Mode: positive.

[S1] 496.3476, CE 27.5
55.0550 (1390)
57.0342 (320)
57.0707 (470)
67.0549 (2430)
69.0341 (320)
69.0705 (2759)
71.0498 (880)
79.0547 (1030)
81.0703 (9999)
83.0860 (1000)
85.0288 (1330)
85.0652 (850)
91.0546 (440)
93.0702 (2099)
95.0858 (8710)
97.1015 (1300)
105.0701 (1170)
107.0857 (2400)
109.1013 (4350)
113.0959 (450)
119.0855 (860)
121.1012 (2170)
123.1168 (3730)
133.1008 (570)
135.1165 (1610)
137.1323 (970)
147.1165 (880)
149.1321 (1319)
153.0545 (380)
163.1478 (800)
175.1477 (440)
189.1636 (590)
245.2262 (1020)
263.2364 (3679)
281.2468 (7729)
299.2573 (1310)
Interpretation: Likely formula C24H46O9 ([M+NH4]+, ion C24H50NO9+). Likely class: Fatty Acyls. Estimated probability 0.98.
Peaks:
- 55.0550: C4H7+
- 57.0707: C4H9+
- 67.0549: C5H7+
- 69.0705: C5H9+
- 71.0498: C4H7O+
- 79.0547: C6H7+
- 81.0703: C6H9+
- 83.0860: C6H11+
- 85.0288: C4H5O2+
- 85.0652: C5H9O+
- 91.0546: C7H7+
- 93.0702: C7H9+
- 95.0858: C7H11+
- 97.1015: C7H13+
- 105.0701: C8H9+
- 107.0857: C8H11+
- 109.1013: C8H13+
- 113.0959: C7H13O+
- 119.0855: C9H11+
- 121.1012: C9H13+
- 123.1168: C9H15+
- 133.1008: C10H13+
- 135.1165: C10H15+
- 137.1323: C10H17+
- 147.1165: C11H15+
- 149.1321: C11H17+
- 163.1478: C12H19+
- 175.1477: C13H19+
- 189.1636: C14H21+
- 245.2262: C18H29+
- 263.2364: C18H31O+
- 299.2573: C18H35O3+

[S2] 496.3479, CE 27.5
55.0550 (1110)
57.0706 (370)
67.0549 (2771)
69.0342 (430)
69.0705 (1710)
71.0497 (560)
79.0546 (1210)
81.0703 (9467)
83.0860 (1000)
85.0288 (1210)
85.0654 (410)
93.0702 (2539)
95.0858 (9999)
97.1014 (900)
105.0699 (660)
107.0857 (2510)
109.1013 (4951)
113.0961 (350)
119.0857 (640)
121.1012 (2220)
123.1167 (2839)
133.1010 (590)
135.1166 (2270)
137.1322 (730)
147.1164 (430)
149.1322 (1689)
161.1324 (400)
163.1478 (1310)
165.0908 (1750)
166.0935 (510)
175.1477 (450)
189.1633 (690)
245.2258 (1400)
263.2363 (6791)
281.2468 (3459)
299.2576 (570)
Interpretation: Likely formula C24H46O9 ([M+NH4]+, ion C24H50NO9+). Likely class: Fatty Acyls. Estimated probability 0.98.
Peaks:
- 55.0550: C4H7+
- 67.0549: C5H7+
- 69.0342: C4H5O+
- 69.0705: C5H9+
- 71.0497: C4H7O+
- 79.0546: C6H7+
- 81.0703: C6H9+
- 83.0860: C6H11+
- 85.0288: C4H5O2+
- 85.0654: C5H9O+
- 93.0702: C7H9+
- 95.0858: C7H11+
- 97.1014: C7H13+
- 105.0699: C8H9+
- 107.0857: C8H11+
- 109.1013: C8H13+
- 119.0857: C9H11+
- 121.1012: C9H13+
- 123.1167: C9H15+
- 133.1010: C10H13+
- 135.1166: C10H15+
- 137.1322: C10H17+
- 147.1164: C11H15+
- 149.1322: C11H17+
- 161.1324: C12H17+
- 163.1478: C12H19+
- 165.0908: C10H13O2+
- 175.1477: C13H19+
- 189.1633: C14H21+
- 245.2258: C18H29+
- 263.2363: C18H31O+
- 299.2576: C18H35O3+

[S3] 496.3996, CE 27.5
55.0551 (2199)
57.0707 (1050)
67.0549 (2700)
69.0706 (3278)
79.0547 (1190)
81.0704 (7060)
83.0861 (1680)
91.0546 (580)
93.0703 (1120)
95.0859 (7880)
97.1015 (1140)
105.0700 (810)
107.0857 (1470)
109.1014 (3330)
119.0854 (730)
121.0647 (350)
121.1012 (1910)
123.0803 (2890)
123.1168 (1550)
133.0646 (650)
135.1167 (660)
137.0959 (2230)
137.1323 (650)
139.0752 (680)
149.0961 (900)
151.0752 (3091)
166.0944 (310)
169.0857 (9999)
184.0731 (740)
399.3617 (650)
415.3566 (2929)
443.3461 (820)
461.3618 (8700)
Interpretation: Composition C29H54NO5+; not identified further. Estimated probability 0.99.
Peaks:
- 55.0551: C4H7+
- 57.0707: C4H9+
- 67.0549: C5H7+
- 69.0706: C5H9+
- 79.0547: C6H7+
- 81.0704: C6H9+
- 83.0861: C6H11+
- 91.0546: C7H7+
- 93.0703: C7H9+
- 95.0859: C7H11+
- 97.1015: C7H13+
- 105.0700: C8H9+
- 107.0857: C8H11+
- 109.1014: C8H13+
- 119.0854: C9H11+
- 121.1012: C9H13+
- 123.0803: C8H11O+
- 123.1168: C9H15+
- 133.0646: C9H9O+
- 135.1167: C10H15+
- 137.0959: C9H13O+
- 137.1323: C10H17+
- 139.0752: C8H11O2+
- 149.0961: C10H13O+
- 151.0752: C9H11O2+
- 169.0857: C9H13O3+
- 399.3617: C28H47O+ loss of CH7NO4
- 415.3566: C28H47O2+ loss of CH7NO3
- 461.3618: C29H49O4+ loss of H2O + NH3

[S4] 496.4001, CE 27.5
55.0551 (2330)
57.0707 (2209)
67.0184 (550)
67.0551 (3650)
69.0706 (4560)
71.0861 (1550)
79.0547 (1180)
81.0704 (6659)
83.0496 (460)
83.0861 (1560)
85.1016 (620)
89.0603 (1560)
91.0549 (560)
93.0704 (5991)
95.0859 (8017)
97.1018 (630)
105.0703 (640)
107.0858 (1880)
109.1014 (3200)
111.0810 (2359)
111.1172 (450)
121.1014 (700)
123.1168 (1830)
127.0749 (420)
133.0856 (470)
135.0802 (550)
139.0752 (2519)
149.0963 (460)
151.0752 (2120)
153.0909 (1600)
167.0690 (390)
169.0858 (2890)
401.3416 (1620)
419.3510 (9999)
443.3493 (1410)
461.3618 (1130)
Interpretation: Likely formula C29H50O5 ([M+NH4]+, ion C29H54NO5+). Estimated probability 0.96.
Peaks:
- 55.0551: C4H7+
- 57.0707: C4H9+
- 67.0184: C4H3O+
- 67.0551: C5H7+
- 69.0706: C5H9+
- 71.0861: C5H11+
- 79.0547: C6H7+
- 81.0704: C6H9+
- 83.0496: C5H7O+
- 83.0861: C6H11+
- 85.1016: C6H13+
- 91.0549: C7H7+
- 93.0704: C7H9+
- 95.0859: C7H11+
- 97.1018: C7H13+
- 105.0703: C8H9+
- 107.0858: C8H11+
- 109.1014: C8H13+
- 111.0810: C7H11O+
- 111.1172: C8H15+
- 121.1014: C9H13+
- 123.1168: C9H15+
- 127.0749: C7H11O2+
- 135.0802: C9H11O+
- 139.0752: C8H11O2+
- 149.0963: C10H13O+
- 151.0752: C9H11O2+
- 153.0909: C9H13O2+
- 169.0858: C9H13O3+
- 401.3416: C27H45O2+ loss of C2H9NO3
- 419.3510: C27H47O3+ loss of C2H7NO2
- 461.3618: C29H49O4+ loss of H2O + NH3

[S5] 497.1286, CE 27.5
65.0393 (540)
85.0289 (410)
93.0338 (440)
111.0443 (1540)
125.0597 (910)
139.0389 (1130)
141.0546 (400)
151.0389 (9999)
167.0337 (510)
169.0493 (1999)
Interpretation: Composition C22H25O13+; not identified further. Likely class: Tannins. Estimated probability 0.99.
Peaks:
- 65.0393: C5H5+
- 85.0289: C4H5O2+
- 93.0338: C6H5O+
- 111.0443: C6H7O2+
- 125.0597: C7H9O2+
- 139.0389: C7H7O3+
- 141.0546: C7H9O3+
- 151.0389: C8H7O3+
- 167.0337: C8H7O4+
- 169.0493: C8H9O4+

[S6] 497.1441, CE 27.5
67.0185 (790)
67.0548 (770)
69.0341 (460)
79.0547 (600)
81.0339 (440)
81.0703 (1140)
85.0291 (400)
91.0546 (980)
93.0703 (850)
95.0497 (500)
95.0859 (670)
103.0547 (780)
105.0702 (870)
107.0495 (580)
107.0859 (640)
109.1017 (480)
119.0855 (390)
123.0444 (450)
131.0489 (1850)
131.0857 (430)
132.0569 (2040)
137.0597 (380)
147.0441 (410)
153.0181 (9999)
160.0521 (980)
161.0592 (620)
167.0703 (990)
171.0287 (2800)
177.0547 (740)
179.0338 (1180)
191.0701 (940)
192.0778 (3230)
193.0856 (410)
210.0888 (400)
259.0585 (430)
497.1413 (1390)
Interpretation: Composition C26H25O10+; not identified further. Estimated probability 0.99.
Peaks:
- 67.0185: C4H3O+
- 67.0548: C5H7+
- 69.0341: C4H5O+
- 79.0547: C6H7+
- 81.0339: C5H5O+
- 81.0703: C6H9+
- 85.0291: C4H5O2+
- 91.0546: C7H7+
- 93.0703: C7H9+
- 95.0497: C6H7O+
- 95.0859: C7H11+
- 103.0547: C8H7+
- 105.0702: C8H9+
- 107.0495: C7H7O+
- 107.0859: C8H11+
- 109.1017: C8H13+
- 123.0444: C7H7O2+
- 131.0489: C9H7O+
- 131.0857: C10H11+
- 132.0569: C9H8O+•
- 147.0441: C9H7O2+
- 153.0181: C7H5O4+
- 161.0592: C10H9O2+
- 167.0703: C9H11O3+
- 171.0287: C7H7O5+
- 177.0547: C10H9O3+
- 179.0338: C9H7O4+
- 191.0701: C11H11O3+
- 192.0778: C11H12O3+•
- 193.0856: C11H13O3+
- 497.1413: precursor

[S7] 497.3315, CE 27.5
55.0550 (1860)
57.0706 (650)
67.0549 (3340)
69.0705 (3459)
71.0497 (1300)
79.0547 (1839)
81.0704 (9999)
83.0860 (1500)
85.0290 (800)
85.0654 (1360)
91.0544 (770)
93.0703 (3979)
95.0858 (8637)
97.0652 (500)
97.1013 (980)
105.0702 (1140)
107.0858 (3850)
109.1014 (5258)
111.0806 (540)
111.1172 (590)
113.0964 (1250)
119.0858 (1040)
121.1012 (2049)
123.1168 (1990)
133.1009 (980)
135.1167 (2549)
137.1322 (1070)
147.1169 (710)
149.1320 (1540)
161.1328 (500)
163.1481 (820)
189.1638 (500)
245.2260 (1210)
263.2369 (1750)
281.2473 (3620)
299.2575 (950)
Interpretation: Likely formula C24H48O10 ([M+H]+, ion C24H49O10+). Likely class: Fatty Acyls. Estimated probability 0.98.
Peaks:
- 55.0550: C4H7+
- 57.0706: C4H9+
- 67.0549: C5H7+
- 69.0705: C5H9+
- 71.0497: C4H7O+
- 79.0547: C6H7+
- 81.0704: C6H9+
- 83.0860: C6H11+
- 85.0290: C4H5O2+
- 85.0654: C5H9O+
- 91.0544: C7H7+
- 93.0703: C7H9+
- 95.0858: C7H11+
- 97.0652: C6H9O+
- 97.1013: C7H13+
- 105.0702: C8H9+
- 107.0858: C8H11+
- 109.1014: C8H13+
- 111.0806: C7H11O+
- 111.1172: C8H15+
- 113.0964: C7H13O+
- 119.0858: C9H11+
- 121.1012: C9H13+
- 123.1168: C9H15+
- 133.1009: C10H13+
- 135.1167: C10H15+
- 137.1322: C10H17+
- 147.1169: C11H15+
- 149.1320: C11H17+
- 161.1328: C12H17+
- 163.1481: C12H19+
- 189.1638: C14H21+
- 245.2260: C18H29+
- 263.2369: C18H31O+
- 299.2575: C18H35O3+

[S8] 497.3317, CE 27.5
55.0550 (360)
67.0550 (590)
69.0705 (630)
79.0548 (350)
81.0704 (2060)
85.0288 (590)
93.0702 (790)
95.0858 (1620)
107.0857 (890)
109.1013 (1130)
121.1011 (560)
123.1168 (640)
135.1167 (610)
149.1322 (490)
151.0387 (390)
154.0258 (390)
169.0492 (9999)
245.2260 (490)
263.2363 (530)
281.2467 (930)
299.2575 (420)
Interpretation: Likely formula C24H48O10 ([M+H]+, ion C24H49O10+). Estimated probability 0.93.
Peaks:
- 67.0550: C5H7+
- 69.0705: C5H9+
- 81.0704: C6H9+
- 85.0288: C4H5O2+
- 93.0702: C7H9+
- 95.0858: C7H11+
- 107.0857: C8H11+
- 109.1013: C8H13+
- 121.1011: C9H13+
- 123.1168: C9H15+
- 135.1167: C10H15+
- 149.1322: C11H17+
- 169.0492: C8H9O4+
- 245.2260: C18H29+
- 263.2363: C18H31O+
- 299.2575: C18H35O3+

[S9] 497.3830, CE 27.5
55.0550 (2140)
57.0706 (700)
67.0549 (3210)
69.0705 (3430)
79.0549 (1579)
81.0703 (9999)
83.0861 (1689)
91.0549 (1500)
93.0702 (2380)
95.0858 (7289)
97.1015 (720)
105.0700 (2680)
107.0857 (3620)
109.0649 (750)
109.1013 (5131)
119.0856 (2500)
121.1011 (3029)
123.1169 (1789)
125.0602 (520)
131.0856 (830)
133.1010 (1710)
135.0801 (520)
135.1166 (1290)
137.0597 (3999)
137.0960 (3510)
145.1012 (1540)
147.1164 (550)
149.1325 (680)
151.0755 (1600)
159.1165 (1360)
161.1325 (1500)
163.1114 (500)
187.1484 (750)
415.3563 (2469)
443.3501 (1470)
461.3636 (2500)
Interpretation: Formula C29H52O6 ([M+H]+), rings plus double bonds: 4. No structure assigned.
Peaks:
- 55.0550: C4H7+
- 57.0706: C4H9+
- 67.0549: C5H7+
- 69.0705: C5H9+
- 79.0549: C6H7+
- 81.0703: C6H9+
- 83.0861: C6H11+
- 91.0549: C7H7+
- 93.0702: C7H9+
- 95.0858: C7H11+
- 97.1015: C7H13+
- 105.0700: C8H9+
- 107.0857: C8H11+
- 109.0649: C7H9O+
- 109.1013: C8H13+
- 119.0856: C9H11+
- 121.1011: C9H13+
- 123.1169: C9H15+
- 125.0602: C7H9O2+
- 131.0856: C10H11+
- 133.1010: C10H13+
- 135.0801: C9H11O+
- 135.1166: C10H15+
- 137.0597: C8H9O2+
- 137.0960: C9H13O+
- 145.1012: C11H13+
- 147.1164: C11H15+
- 149.1325: C11H17+
- 151.0755: C9H11O2+
- 159.1165: C12H15+
- 161.1325: C12H17+
- 163.1114: C11H15O+
- 187.1484: C14H19+
- 415.3563: C28H47O2+ loss of CH6O4
- 461.3636: C29H49O4+ loss of 2 H2O

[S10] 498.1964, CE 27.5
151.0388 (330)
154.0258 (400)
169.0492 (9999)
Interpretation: Composition C23H32NO11+; not identified further. Likely class: Flavonoids. Estimated probability 0.99.
Peaks:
- 169.0492: C8H9O4+

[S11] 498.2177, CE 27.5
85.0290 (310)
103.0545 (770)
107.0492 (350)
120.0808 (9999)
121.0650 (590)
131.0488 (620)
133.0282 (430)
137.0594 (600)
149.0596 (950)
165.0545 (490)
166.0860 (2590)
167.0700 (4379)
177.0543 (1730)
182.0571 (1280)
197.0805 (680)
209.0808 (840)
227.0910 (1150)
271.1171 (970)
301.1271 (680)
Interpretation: Ion formula probably C20H36NO13+. Estimated probability 0.82.
Peaks:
- 103.0545: C8H7+
- 120.0808: C8H10N+
- 121.0650: C8H9O+
- 131.0488: C9H7O+
- 133.0282: C8H5O2+
- 137.0594: C8H9O2+
- 149.0596: C9H9O2+
- 165.0545: C9H9O3+
- 166.0860: C9H12NO2+
- 167.0700: C9H11O3+
- 177.0543: C10H9O3+
- 182.0571: C9H10O4+•
- 197.0805: C10H13O4+
- 209.0808: C11H13O4+
- 227.0910: C11H15O5+
- 271.1171: C13H19O6+
- 301.1271: C14H21O7+

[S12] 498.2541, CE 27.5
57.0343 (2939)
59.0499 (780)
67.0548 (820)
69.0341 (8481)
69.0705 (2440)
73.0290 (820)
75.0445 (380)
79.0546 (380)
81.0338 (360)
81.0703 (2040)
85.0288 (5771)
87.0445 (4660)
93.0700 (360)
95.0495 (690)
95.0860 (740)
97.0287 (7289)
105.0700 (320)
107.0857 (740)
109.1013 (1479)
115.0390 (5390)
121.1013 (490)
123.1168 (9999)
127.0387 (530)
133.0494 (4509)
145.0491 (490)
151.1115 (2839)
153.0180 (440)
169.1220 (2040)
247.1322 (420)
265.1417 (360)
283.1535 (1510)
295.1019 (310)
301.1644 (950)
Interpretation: Likely formula C21H36O12 ([M+NH4]+, ion C21H40NO12+). Estimated probability 0.97.
Peaks:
- 57.0343: C3H5O+
- 59.0499: C3H7O+
- 67.0548: C5H7+
- 69.0341: C4H5O+
- 69.0705: C5H9+
- 73.0290: C3H5O2+
- 81.0703: C6H9+
- 85.0288: C4H5O2+
- 87.0445: C4H7O2+
- 95.0495: C6H7O+
- 95.0860: C7H11+
- 97.0287: C5H5O2+
- 107.0857: C8H11+
- 109.1013: C8H13+
- 115.0390: C5H7O3+
- 121.1013: C9H13+
- 123.1168: C9H15+
- 127.0387: C6H7O3+
- 133.0494: C5H9O4+
- 145.0491: C6H9O4+
- 151.1115: C10H15O+
- 153.0180: C7H5O4+
- 169.1220: C10H17O2+
- 247.1322: C15H19O3+
- 301.1644: C15H25O6+

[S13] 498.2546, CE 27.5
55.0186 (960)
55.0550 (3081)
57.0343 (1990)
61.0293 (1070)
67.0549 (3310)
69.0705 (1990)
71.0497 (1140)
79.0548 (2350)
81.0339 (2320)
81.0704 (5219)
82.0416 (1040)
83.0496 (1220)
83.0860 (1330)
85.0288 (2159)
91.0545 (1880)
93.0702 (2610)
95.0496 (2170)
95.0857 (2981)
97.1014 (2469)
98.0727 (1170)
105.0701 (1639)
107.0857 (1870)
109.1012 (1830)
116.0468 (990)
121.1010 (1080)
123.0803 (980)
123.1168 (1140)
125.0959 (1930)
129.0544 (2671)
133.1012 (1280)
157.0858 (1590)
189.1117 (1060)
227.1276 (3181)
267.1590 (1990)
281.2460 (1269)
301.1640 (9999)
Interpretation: Likely formula C21H36O12 ([M+NH4]+, ion C21H40NO12+). Estimated probability 0.94.
Peaks:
- 55.0186: C3H3O+
- 55.0550: C4H7+
- 57.0343: C3H5O+
- 61.0293: C2H5O2+
- 67.0549: C5H7+
- 69.0705: C5H9+
- 71.0497: C4H7O+
- 79.0548: C6H7+
- 81.0339: C5H5O+
- 81.0704: C6H9+
- 83.0496: C5H7O+
- 83.0860: C6H11+
- 85.0288: C4H5O2+
- 91.0545: C7H7+
- 93.0702: C7H9+
- 95.0496: C6H7O+
- 95.0857: C7H11+
- 97.1014: C7H13+
- 105.0701: C8H9+
- 107.0857: C8H11+
- 109.1012: C8H13+
- 121.1010: C9H13+
- 123.0803: C8H11O+
- 123.1168: C9H15+
- 125.0959: C8H13O+
- 129.0544: C6H9O3+
- 133.1012: C10H13+
- 157.0858: C8H13O3+
- 189.1117: C9H17O4+
- 227.1276: C12H19O4+
- 267.1590: C15H23O4+
- 301.1640: C15H25O6+

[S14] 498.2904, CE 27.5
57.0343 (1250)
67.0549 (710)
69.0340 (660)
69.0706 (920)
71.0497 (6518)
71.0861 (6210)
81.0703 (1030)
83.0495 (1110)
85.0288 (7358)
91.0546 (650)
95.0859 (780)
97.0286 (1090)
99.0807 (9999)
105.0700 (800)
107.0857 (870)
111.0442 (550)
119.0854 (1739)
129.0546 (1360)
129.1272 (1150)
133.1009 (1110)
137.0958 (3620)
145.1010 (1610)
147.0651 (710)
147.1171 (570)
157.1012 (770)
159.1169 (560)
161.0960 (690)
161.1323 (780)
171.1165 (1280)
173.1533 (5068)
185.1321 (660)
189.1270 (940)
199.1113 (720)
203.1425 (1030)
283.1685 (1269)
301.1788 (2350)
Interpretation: Likely formula C22H40O11 ([M+NH4]+, ion C22H44NO11+). Estimated probability 0.95.
Peaks:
- 57.0343: C3H5O+
- 67.0549: C5H7+
- 69.0340: C4H5O+
- 69.0706: C5H9+
- 71.0497: C4H7O+
- 71.0861: C5H11+
- 81.0703: C6H9+
- 83.0495: C5H7O+
- 85.0288: C4H5O2+
- 91.0546: C7H7+
- 95.0859: C7H11+
- 97.0286: C5H5O2+
- 99.0807: C6H11O+
- 105.0700: C8H9+
- 107.0857: C8H11+
- 111.0442: C6H7O2+
- 119.0854: C9H11+
- 129.0546: C6H9O3+
- 129.1272: C8H17O+
- 133.1009: C10H13+
- 137.0958: C9H13O+
- 145.1010: C11H13+
- 147.0651: C6H11O4+
- 147.1171: C11H15+
- 157.1012: C12H13+
- 159.1169: C12H15+
- 161.0960: C11H13O+
- 161.1323: C12H17+
- 171.1165: C13H15+
- 173.1533: C10H21O2+
- 185.1321: C14H17+
- 189.1270: C13H17O+
- 199.1113: C14H15O+
- 203.1425: C14H19O+

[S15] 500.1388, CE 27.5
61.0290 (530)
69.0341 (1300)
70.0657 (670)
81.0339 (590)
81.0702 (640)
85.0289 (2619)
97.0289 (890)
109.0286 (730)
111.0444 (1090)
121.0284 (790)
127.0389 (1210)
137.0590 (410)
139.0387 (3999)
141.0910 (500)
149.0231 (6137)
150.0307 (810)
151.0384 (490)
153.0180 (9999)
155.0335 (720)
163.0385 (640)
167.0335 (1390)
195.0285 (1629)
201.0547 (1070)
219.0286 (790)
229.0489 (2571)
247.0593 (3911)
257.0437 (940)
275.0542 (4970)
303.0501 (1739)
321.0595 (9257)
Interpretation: Composition C21H26NO13+; not identified further. Likely class: Flavonoids. Estimated probability 1.00.
Peaks:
- 61.0290: C2H5O2+
- 69.0341: C4H5O+
- 81.0339: C5H5O+
- 81.0702: C6H9+
- 85.0289: C4H5O2+
- 97.0289: C5H5O2+
- 109.0286: C6H5O2+
- 111.0444: C6H7O2+
- 121.0284: C7H5O2+
- 127.0389: C6H7O3+
- 137.0590: C8H9O2+
- 139.0387: C7H7O3+
- 141.0910: C8H13O2+
- 149.0231: C8H5O3+
- 151.0384: C8H7O3+
- 153.0180: C7H5O4+
- 155.0335: C7H7O4+
- 163.0385: C9H7O3+
- 167.0335: C8H7O4+
- 195.0285: C9H7O5+
- 201.0547: C12H9O3+
- 219.0286: C11H7O5+
- 229.0489: C13H9O4+
- 247.0593: C13H11O5+
- 257.0437: C14H9O5+
- 275.0542: C14H11O6+
- 303.0501: C15H11O7+
- 321.0595: C15H13O8+

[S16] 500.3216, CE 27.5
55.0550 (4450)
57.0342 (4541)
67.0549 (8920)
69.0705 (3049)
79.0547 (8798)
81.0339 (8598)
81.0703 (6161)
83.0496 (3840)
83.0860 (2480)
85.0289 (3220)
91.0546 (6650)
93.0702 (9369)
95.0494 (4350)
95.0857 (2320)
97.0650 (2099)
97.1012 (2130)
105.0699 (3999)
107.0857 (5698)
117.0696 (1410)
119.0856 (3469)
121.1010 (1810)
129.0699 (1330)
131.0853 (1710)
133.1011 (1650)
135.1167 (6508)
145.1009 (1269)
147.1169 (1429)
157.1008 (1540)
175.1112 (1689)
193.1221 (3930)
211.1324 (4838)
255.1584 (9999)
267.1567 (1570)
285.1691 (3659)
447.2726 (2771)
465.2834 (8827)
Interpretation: Likely formula C26H42O8 ([M+NH4]+, ion C26H46NO8+). Estimated probability 0.99.
Peaks:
- 55.0550: C4H7+
- 57.0342: C3H5O+
- 67.0549: C5H7+
- 69.0705: C5H9+
- 79.0547: C6H7+
- 81.0339: C5H5O+
- 81.0703: C6H9+
- 83.0496: C5H7O+
- 83.0860: C6H11+
- 85.0289: C4H5O2+
- 91.0546: C7H7+
- 93.0702: C7H9+
- 95.0494: C6H7O+
- 95.0857: C7H11+
- 97.0650: C6H9O+
- 97.1012: C7H13+
- 105.0699: C8H9+
- 107.0857: C8H11+
- 117.0696: C9H9+
- 119.0856: C9H11+
- 121.1010: C9H13+
- 129.0699: C10H9+
- 131.0853: C10H11+
- 133.1011: C10H13+
- 135.1167: C10H15+
- 145.1009: C11H13+
- 147.1169: C11H15+
- 157.1008: C12H13+
- 175.1112: C12H15O+
- 193.1221: C12H17O2+
- 211.1324: C12H19O3+
- 255.1584: C14H23O4+
- 285.1691: C15H25O5+
- 447.2726: C26H39O6+ loss of 2 H2O + NH3
- 465.2834: C26H41O7+ loss of H2O + NH3

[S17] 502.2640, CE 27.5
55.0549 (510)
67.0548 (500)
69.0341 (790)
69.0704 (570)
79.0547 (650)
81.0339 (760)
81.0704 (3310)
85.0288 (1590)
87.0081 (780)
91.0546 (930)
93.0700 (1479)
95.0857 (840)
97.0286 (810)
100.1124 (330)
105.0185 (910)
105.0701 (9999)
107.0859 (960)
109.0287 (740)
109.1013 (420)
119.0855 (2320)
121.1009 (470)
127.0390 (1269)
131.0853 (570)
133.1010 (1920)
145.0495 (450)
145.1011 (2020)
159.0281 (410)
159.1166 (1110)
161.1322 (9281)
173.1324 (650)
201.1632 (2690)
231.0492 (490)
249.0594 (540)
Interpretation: Likely formula C24H36O10 ([M+NH4]+, ion C24H40NO10+). Estimated probability 0.95.
Peaks:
- 55.0549: C4H7+
- 67.0548: C5H7+
- 69.0341: C4H5O+
- 69.0704: C5H9+
- 79.0547: C6H7+
- 81.0339: C5H5O+
- 81.0704: C6H9+
- 85.0288: C4H5O2+
- 87.0081: C3H3O3+
- 91.0546: C7H7+
- 93.0700: C7H9+
- 95.0857: C7H11+
- 97.0286: C5H5O2+
- 105.0185: C3H5O4+
- 105.0701: C8H9+
- 107.0859: C8H11+
- 109.0287: C6H5O2+
- 109.1013: C8H13+
- 119.0855: C9H11+
- 121.1009: C9H13+
- 127.0390: C6H7O3+
- 131.0853: C10H11+
- 133.1010: C10H13+
- 145.0495: C6H9O4+
- 145.1011: C11H13+
- 159.0281: C6H7O5+
- 159.1166: C12H15+
- 161.1322: C12H17+
- 173.1324: C13H17+
- 201.1632: C15H21+
- 231.0492: C9H11O7+

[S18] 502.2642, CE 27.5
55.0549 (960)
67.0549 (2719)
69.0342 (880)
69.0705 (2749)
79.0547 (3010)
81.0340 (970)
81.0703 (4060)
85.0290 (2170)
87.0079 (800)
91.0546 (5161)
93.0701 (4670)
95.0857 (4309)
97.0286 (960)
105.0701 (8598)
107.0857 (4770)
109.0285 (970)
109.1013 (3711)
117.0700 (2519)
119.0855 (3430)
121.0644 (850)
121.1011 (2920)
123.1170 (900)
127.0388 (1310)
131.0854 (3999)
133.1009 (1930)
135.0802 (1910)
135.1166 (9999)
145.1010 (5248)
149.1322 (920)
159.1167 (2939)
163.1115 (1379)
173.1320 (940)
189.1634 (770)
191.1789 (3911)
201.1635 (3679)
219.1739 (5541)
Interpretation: Likely formula C24H36O10 ([M+NH4]+, ion C24H40NO10+). Likely class: Prenol lipids. Estimated probability 0.94.
Peaks:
- 55.0549: C4H7+
- 67.0549: C5H7+
- 69.0342: C4H5O+
- 69.0705: C5H9+
- 79.0547: C6H7+
- 81.0340: C5H5O+
- 81.0703: C6H9+
- 85.0290: C4H5O2+
- 87.0079: C3H3O3+
- 91.0546: C7H7+
- 93.0701: C7H9+
- 95.0857: C7H11+
- 97.0286: C5H5O2+
- 105.0701: C8H9+
- 107.0857: C8H11+
- 109.0285: C6H5O2+
- 109.1013: C8H13+
- 117.0700: C9H9+
- 119.0855: C9H11+
- 121.0644: C8H9O+
- 121.1011: C9H13+
- 123.1170: C9H15+
- 127.0388: C6H7O3+
- 131.0854: C10H11+
- 133.1009: C10H13+
- 135.0802: C9H11O+
- 135.1166: C10H15+
- 145.1010: C11H13+
- 149.1322: C11H17+
- 159.1167: C12H15+
- 163.1115: C11H15O+
- 173.1320: C13H17+
- 189.1634: C14H21+
- 191.1789: C14H23+
- 201.1635: C15H21+
- 219.1739: C15H23O+

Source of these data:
Species named by the depositors: Cercis glabra
Acquired on: Q Exactive
Study: Reference metabolome of Cercis glabra, several tissues, redundant spectra removed
